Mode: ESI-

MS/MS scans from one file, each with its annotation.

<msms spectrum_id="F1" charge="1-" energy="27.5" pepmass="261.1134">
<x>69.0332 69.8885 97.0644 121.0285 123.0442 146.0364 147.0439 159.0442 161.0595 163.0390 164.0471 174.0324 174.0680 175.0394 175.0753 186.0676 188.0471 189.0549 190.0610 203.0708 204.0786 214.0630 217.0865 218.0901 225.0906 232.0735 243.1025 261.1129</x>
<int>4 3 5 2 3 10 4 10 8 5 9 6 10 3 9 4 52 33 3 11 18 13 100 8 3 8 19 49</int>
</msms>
Ion formula C15H17O4-; adduct and structure open.
Annotated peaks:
  m/z 159.0442 C10H7O2-
  m/z 174.0680 C11H10O2-•
  m/z 188.0471 C11H8O3-•
  m/z 189.0549 C11H9O3-
  m/z 203.0708 C12H11O3-
  m/z 204.0786 C12H12O3-•
  m/z 214.0630 C13H10O3-•
  m/z 217.0865 C13H13O3-
  m/z 243.1025 C15H15O3-
  m/z 261.1129 C15H17O4- (precursor)

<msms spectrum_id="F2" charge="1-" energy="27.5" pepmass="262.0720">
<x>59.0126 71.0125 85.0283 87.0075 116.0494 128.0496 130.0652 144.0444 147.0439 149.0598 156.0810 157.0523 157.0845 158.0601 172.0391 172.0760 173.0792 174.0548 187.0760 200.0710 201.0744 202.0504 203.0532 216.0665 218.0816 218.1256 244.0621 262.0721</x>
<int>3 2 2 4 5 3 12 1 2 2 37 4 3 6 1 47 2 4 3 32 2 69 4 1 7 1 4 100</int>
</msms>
Ion formula C13H12NO5-; adduct and structure open.
Annotated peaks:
  m/z 128.0496 C9H6N-
  m/z 130.0652 C9H8N-
  m/z 156.0810 C11H10N-
  m/z 158.0601 C10H8NO-
  m/z 172.0760 C11H10NO-
  m/z 187.0760 C12H11O2-
  m/z 200.0710 C12H10NO2-
  m/z 202.0504 C11H8NO3-
  m/z 218.0816 C12H12NO3-
  m/z 244.0621 C13H10NO4-
  m/z 262.0721 C13H12NO5- (precursor)

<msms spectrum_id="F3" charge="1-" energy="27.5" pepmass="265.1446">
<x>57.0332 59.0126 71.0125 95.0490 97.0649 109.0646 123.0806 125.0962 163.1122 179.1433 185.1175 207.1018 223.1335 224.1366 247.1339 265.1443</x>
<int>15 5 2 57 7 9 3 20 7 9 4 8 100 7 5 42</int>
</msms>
C15H21O4-; most likely C15H22O4 as [M-H]-. No structure assigned.
Annotated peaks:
  m/z 97.0649 C6H9O-
  m/z 125.0962 C8H13O-
  m/z 163.1122 C11H15O-
  m/z 179.1433 C12H19O-
  m/z 185.1175 C10H17O3-
  m/z 207.1018 C12H15O3-
  m/z 223.1335 C13H19O3-
  m/z 247.1339 C15H19O3-
  m/z 265.1443 C15H21O4- (precursor)

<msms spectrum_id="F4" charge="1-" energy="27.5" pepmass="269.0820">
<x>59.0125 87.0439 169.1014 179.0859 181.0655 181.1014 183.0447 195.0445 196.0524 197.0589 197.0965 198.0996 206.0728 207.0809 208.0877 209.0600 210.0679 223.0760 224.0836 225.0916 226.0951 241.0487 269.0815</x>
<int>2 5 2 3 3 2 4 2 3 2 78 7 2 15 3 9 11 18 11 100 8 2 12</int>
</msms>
Ion formula C16H13O4-; adduct and structure open.
Annotated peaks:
  m/z 197.0965 C14H13O-
  m/z 207.0809 C15H11O-
  m/z 209.0600 C14H9O2-
  m/z 210.0679 C14H10O2-•
  m/z 223.0760 C15H11O2-
  m/z 224.0836 C15H12O2-•
  m/z 225.0916 C15H13O2-
  m/z 269.0815 C16H13O4- (precursor)

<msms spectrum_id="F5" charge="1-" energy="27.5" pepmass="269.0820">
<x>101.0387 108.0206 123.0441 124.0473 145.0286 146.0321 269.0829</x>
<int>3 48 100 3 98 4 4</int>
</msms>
Ion formula C16H13O4-; adduct and structure open.
Annotated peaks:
  m/z 123.0441 C7H7O2-
  m/z 145.0286 C9H5O2-
  m/z 269.0829 C16H13O4- (precursor)

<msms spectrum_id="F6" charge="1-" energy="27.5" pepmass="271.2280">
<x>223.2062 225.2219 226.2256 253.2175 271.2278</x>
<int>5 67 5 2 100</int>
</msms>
Ion formula C16H31O3-; adduct and structure open. Likely class: Fatty Acyls.
Annotated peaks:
  m/z 223.2062 C15H27O-
  m/z 225.2219 C15H29O-
  m/z 271.2278 C16H31O3- (precursor)

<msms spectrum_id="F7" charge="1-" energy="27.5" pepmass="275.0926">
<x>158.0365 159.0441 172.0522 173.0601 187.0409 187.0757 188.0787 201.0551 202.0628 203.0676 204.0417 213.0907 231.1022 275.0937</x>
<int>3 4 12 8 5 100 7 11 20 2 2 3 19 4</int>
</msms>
Ion formula C15H15O5-; adduct and structure open.
Annotated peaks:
  m/z 172.0522 C11H8O2-•
  m/z 173.0601 C11H9O2-
  m/z 187.0409 C11H7O3-
  m/z 187.0757 C12H11O2-
  m/z 201.0551 C12H9O3-
  m/z 202.0628 C12H10O3-•
  m/z 231.1022 C14H15O3-
  m/z 275.0937 C15H15O5- (precursor)

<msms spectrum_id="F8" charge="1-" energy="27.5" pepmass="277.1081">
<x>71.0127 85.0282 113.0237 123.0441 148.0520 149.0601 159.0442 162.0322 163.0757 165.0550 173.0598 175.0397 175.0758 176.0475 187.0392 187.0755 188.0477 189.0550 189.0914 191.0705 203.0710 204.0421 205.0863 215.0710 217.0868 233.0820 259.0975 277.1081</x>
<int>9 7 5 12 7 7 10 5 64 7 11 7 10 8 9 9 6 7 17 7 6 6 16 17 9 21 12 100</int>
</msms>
Ion formula C15H17O5-; adduct and structure open.
Annotated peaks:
  m/z 113.0237 C5H5O3-
  m/z 123.0441 C7H7O2-
  m/z 148.0520 C9H8O2-•
  m/z 149.0601 C9H9O2-
  m/z 159.0442 C10H7O2-
  m/z 163.0757 C10H11O2-
  m/z 165.0550 C9H9O3-
  m/z 173.0598 C11H9O2-
  m/z 175.0397 C10H7O3-
  m/z 175.0758 C11H11O2-
  m/z 176.0475 C10H8O3-•
  m/z 187.0392 C11H7O3-
  m/z 187.0755 C12H11O2-
  m/z 189.0550 C11H9O3-
  m/z 189.0914 C12H13O2-
  m/z 191.0705 C11H11O3-
  m/z 203.0710 C12H11O3-
  m/z 205.0863 C12H13O3-
  m/z 215.0710 C13H11O3-
  m/z 217.0868 C13H13O3-
  m/z 233.0820 C13H13O4-
  m/z 259.0975 C15H15O4-
  m/z 277.1081 C15H17O5- (precursor)

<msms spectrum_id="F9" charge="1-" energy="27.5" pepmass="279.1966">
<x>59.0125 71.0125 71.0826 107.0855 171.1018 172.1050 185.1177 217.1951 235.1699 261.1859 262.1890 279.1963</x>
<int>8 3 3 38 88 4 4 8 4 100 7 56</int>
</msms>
Ion formula C17H27O3-; adduct and structure open. Likely class: Fatty Acyls.
Annotated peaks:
  m/z 171.1018 C9H15O3-
  m/z 185.1177 C10H17O3-
  m/z 217.1951 C16H25-
  m/z 261.1859 C17H25O2-
  m/z 279.1963 C17H27O3- (precursor)

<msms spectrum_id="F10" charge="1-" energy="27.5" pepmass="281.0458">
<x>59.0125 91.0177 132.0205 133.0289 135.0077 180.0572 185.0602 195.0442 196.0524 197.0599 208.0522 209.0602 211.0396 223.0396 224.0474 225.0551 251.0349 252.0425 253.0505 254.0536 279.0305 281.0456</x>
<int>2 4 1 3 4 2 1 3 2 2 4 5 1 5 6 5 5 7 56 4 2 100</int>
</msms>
C16H10O5, seen as [M-H]-. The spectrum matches Pseudobaptigenin, O=c1c(-c2ccc3c(c2)OCO3)coc2cc(O)ccc12 (MSI level 2). Compound class: Phenylpropanoids and polyketides / Isoflavonoids.
Annotated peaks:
  m/z 133.0289 C8H5O2-
  m/z 195.0442 C13H7O2-
  m/z 197.0599 C13H9O2-
  m/z 209.0602 C14H9O2-
  m/z 211.0396 C13H7O3-
  m/z 225.0551 C14H9O3-
  m/z 252.0425 C15H8O4-•
  m/z 253.0505 C15H9O4-
  m/z 281.0456 C16H9O5- (precursor)

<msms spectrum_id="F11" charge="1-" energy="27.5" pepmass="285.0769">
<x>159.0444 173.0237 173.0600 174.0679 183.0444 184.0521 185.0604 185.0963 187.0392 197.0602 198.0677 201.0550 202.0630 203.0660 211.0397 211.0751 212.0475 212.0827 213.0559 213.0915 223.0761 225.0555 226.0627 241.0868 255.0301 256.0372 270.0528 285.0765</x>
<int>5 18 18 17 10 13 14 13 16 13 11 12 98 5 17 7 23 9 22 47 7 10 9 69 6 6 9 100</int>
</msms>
Ion formula C16H13O5-; adduct and structure open.
Annotated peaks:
  m/z 159.0444 C10H7O2-
  m/z 173.0600 C11H9O2-
  m/z 174.0679 C11H10O2-•
  m/z 183.0444 C12H7O2-
  m/z 184.0521 C12H8O2-•
  m/z 185.0604 C12H9O2-
  m/z 185.0963 C13H13O-
  m/z 187.0392 C11H7O3-
  m/z 197.0602 C13H9O2-
  m/z 198.0677 C13H10O2-•
  m/z 201.0550 C12H9O3-
  m/z 202.0630 C12H10O3-•
  m/z 211.0397 C13H7O3-
  m/z 212.0475 C13H8O3-•
  m/z 213.0559 C13H9O3-
  m/z 213.0915 C14H13O2-
  m/z 223.0761 C15H11O2-
  m/z 225.0555 C14H9O3-
  m/z 241.0868 C15H13O3-
  m/z 285.0765 C16H13O5- (precursor)

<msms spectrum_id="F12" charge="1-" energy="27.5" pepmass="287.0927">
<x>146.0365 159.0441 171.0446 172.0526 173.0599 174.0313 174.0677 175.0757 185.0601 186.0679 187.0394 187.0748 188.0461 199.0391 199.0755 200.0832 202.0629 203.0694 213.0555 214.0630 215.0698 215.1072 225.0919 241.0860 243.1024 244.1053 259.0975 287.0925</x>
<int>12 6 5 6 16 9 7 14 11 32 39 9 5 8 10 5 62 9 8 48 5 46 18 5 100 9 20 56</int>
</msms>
Ion formula C16H15O5-; adduct and structure open.
Annotated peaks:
  m/z 146.0365 C9H6O2-•
  m/z 159.0441 C10H7O2-
  m/z 171.0446 C11H7O2-
  m/z 173.0599 C11H9O2-
  m/z 175.0757 C11H11O2-
  m/z 185.0601 C12H9O2-
  m/z 186.0679 C12H10O2-•
  m/z 187.0394 C11H7O3-
  m/z 199.0391 C12H7O3-
  m/z 199.0755 C13H11O2-
  m/z 202.0629 C12H10O3-•
  m/z 213.0555 C13H9O3-
  m/z 214.0630 C13H10O3-•
  m/z 215.1072 C14H15O2-
  m/z 225.0919 C15H13O2-
  m/z 241.0860 C15H13O3-
  m/z 243.1024 C15H15O3-
  m/z 259.0975 C15H15O4-
  m/z 287.0925 C16H15O5- (precursor)

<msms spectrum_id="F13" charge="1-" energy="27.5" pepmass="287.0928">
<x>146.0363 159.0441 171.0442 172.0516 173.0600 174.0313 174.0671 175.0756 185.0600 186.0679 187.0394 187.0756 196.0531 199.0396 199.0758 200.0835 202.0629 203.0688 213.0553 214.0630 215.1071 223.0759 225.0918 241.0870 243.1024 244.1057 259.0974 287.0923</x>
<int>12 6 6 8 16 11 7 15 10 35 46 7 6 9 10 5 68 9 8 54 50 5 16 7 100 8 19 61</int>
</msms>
Ion formula C16H15O5-; adduct and structure open.
Annotated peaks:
  m/z 171.0442 C11H7O2-
  m/z 173.0600 C11H9O2-
  m/z 174.0313 C10H6O3-•
  m/z 175.0756 C11H11O2-
  m/z 185.0600 C12H9O2-
  m/z 186.0679 C12H10O2-•
  m/z 187.0394 C11H7O3-
  m/z 187.0756 C12H11O2-
  m/z 199.0396 C12H7O3-
  m/z 199.0758 C13H11O2-
  m/z 202.0629 C12H10O3-•
  m/z 213.0553 C13H9O3-
  m/z 214.0630 C13H10O3-•
  m/z 215.1071 C14H15O2-
  m/z 223.0759 C15H11O2-
  m/z 225.0918 C15H13O2-
  m/z 241.0870 C15H13O3-
  m/z 243.1024 C15H15O3-
  m/z 259.0974 C15H15O4-
  m/z 287.0923 C16H15O5- (precursor)

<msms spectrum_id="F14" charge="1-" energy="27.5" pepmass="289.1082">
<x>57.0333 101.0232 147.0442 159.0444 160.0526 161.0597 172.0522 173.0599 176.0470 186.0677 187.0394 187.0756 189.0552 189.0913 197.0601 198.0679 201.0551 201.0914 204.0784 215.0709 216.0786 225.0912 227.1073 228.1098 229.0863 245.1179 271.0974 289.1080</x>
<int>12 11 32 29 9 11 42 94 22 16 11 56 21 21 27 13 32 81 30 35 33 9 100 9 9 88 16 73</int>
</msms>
Ion formula C16H17O5-; adduct and structure open.
Annotated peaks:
  m/z 147.0442 C9H7O2-
  m/z 159.0444 C10H7O2-
  m/z 172.0522 C11H8O2-•
  m/z 173.0599 C11H9O2-
  m/z 176.0470 C10H8O3-•
  m/z 186.0677 C12H10O2-•
  m/z 187.0394 C11H7O3-
  m/z 187.0756 C12H11O2-
  m/z 189.0552 C11H9O3-
  m/z 189.0913 C12H13O2-
  m/z 197.0601 C13H9O2-
  m/z 198.0679 C13H10O2-•
  m/z 201.0551 C12H9O3-
  m/z 201.0914 C13H13O2-
  m/z 204.0784 C12H12O3-•
  m/z 215.0709 C13H11O3-
  m/z 216.0786 C13H12O3-•
  m/z 225.0912 C15H13O2-
  m/z 227.1073 C15H15O2-
  m/z 229.0863 C14H13O3-
  m/z 245.1179 C15H17O3-
  m/z 271.0974 C16H15O4-
  m/z 289.1080 C16H17O5- (precursor)

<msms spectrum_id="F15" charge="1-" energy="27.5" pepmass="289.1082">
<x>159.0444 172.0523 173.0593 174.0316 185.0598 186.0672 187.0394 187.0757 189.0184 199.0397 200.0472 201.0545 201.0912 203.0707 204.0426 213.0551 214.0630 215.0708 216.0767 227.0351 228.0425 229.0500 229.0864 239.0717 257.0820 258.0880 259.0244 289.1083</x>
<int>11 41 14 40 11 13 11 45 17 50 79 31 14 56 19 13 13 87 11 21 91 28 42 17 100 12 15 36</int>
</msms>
Ion formula C16H17O5-; adduct and structure open.
Annotated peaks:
  m/z 159.0444 C10H7O2-
  m/z 172.0523 C11H8O2-•
  m/z 174.0316 C10H6O3-•
  m/z 185.0598 C12H9O2-
  m/z 187.0394 C11H7O3-
  m/z 187.0757 C12H11O2-
  m/z 199.0397 C12H7O3-
  m/z 200.0472 C12H8O3-•
  m/z 201.0912 C13H13O2-
  m/z 203.0707 C12H11O3-
  m/z 204.0426 C11H8O4-•
  m/z 213.0551 C13H9O3-
  m/z 214.0630 C13H10O3-•
  m/z 215.0708 C13H11O3-
  m/z 227.0351 C13H7O4-
  m/z 228.0425 C13H8O4-•
  m/z 229.0500 C13H9O4-
  m/z 229.0864 C14H13O3-
  m/z 239.0717 C15H11O3-
  m/z 257.0820 C15H13O4-
  m/z 289.1083 C16H17O5- (precursor)

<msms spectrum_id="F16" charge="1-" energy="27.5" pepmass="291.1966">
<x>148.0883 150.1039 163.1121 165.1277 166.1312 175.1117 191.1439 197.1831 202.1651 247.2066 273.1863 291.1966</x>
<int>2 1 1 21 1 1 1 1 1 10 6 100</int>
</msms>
C18H27O3-; most likely C18H28O3 as [M-H]-. No structure assigned. Likely class: Fatty Acyls.
Annotated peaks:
  m/z 163.1121 C11H15O-
  m/z 165.1277 C11H17O-
  m/z 191.1439 C13H19O-
  m/z 247.2066 C17H27O-
  m/z 273.1863 C18H25O2-
  m/z 291.1966 C18H27O3- (precursor)
Chance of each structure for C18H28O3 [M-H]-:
  8-[3-oxo-2-[(E)-pent-2-enyl]cyclopenten-1-yl]octanoic acid, CCC=CCC1=C(CCCCCCCC(=O)O)CCC1=O: 28%
  10-OPDA, CCC=CCC1C=CC(=O)C1CCCCCCCC(=O)O: 12%
  CCCCC=CC1CCC(=O)C1CC=CCCCC(=O)O: 4%
  not listed: 56%

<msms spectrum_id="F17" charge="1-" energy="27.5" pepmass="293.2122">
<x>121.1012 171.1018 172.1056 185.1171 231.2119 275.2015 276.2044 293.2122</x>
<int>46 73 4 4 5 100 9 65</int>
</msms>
C18H30O3, seen as [M-H]-: FA 18:3;O. The places of the oxygens and of any double bond are not determined. Belongs to fatty acid.
Annotated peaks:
  m/z 171.1018 C9H15O3-
  m/z 231.2119 C17H27-
  m/z 275.2015 C18H27O2-
  m/z 293.2122 C18H29O3- (precursor)

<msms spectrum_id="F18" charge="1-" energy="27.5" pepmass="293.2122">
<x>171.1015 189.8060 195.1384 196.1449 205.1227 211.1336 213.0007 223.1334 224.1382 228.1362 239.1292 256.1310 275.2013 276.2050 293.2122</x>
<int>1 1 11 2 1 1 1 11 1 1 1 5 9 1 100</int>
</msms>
Ion formula C18H29O3-; adduct and structure open. Likely class: Fatty Acyls.
Annotated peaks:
  m/z 195.1384 C12H19O2-
  m/z 205.1227 C13H17O2-
  m/z 211.1336 C12H19O3-
  m/z 223.1334 C13H19O3-
  m/z 275.2013 C18H27O2-
  m/z 293.2122 C18H29O3- (precursor)

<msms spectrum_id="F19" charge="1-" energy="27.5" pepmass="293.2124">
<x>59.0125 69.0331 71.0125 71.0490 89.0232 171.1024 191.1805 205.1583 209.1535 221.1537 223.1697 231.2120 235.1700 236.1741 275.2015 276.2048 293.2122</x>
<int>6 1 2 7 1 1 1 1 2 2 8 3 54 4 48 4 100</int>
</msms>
Ion formula C18H29O3-; adduct and structure open. Likely class: Fatty Acyls.
Annotated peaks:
  m/z 221.1537 C14H21O2-
  m/z 223.1697 C14H23O2-
  m/z 231.2120 C17H27-
  m/z 235.1700 C15H23O2-
  m/z 275.2015 C18H27O2-
  m/z 293.2122 C18H29O3- (precursor)

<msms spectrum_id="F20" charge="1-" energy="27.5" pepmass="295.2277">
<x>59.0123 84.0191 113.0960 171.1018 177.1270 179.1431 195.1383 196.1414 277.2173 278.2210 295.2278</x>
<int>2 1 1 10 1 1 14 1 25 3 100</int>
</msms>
Ion formula C18H31O3-; adduct and structure open. Likely class: Fatty Acyls.
Annotated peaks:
  m/z 171.1018 C9H15O3-
  m/z 195.1383 C12H19O2-
  m/z 277.2173 C18H29O2-
  m/z 295.2278 C18H31O3- (precursor)

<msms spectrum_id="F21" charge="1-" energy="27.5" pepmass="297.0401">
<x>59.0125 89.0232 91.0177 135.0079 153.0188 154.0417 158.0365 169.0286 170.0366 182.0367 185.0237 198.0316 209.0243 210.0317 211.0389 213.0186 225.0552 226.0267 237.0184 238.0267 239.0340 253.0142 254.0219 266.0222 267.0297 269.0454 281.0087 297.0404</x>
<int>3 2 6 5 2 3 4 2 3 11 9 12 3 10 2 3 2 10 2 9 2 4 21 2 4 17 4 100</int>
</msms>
Ion formula C16H9O6-; adduct and structure open.
Annotated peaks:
  m/z 154.0417 C11H6O-•
  m/z 158.0365 C10H6O2-•
  m/z 170.0366 C11H6O2-•
  m/z 225.0552 C14H9O3-
  m/z 269.0454 C15H9O5-
  m/z 297.0404 C16H9O6- (precursor)

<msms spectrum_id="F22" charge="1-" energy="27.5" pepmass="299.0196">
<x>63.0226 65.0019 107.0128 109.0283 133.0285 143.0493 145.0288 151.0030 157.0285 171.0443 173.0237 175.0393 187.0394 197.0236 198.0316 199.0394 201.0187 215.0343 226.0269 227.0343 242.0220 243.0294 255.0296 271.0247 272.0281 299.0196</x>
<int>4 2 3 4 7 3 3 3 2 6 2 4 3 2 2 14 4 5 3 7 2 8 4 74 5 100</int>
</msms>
C15H7O7-; most likely C15H8O7 as [M-H]-. No structure assigned. Likely class: Isoflavonoids.
Annotated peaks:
  m/z 199.0394 C12H7O3-
  m/z 215.0343 C12H7O4-
  m/z 227.0343 C13H7O4-
  m/z 243.0294 C13H7O5-
  m/z 299.0196 C15H7O7- (precursor)
Chance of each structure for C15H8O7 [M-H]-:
  O=c1c2c(O)cc(O)cc2oc2oc3cc(O)c(O)cc3c12 (in silico): 12%
  Demethylwedelolactone, O=c1oc2cc(O)cc(O)c2c2oc3cc(O)c(O)cc3c12: 5%
  Isodemethylwedelolactone, O=c1oc2c(O)cc(O)cc2c2oc3cc(O)c(O)cc3c12: 4%
  not listed: 79%
